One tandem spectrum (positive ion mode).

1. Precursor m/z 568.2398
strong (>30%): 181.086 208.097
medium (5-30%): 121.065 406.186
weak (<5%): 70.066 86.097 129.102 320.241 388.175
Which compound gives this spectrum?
C27H38NO12+; most likely C27H37NO12 as [M+H]+. No structure assigned. Class: Prenol lipids. Observed at 270 s.
Peaks:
- 121.065 = C8H9O+
- 181.086 = C10H13O3+
- 208.097 = C11H14NO3+
- 388.175 = C21H26NO6+
- 406.186 = C21H28NO7+

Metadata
Species named by the depositors: Viridiplantae
Acquired on: Orbitrap Fusion
Setting: botanical garden, adult live plants
Project: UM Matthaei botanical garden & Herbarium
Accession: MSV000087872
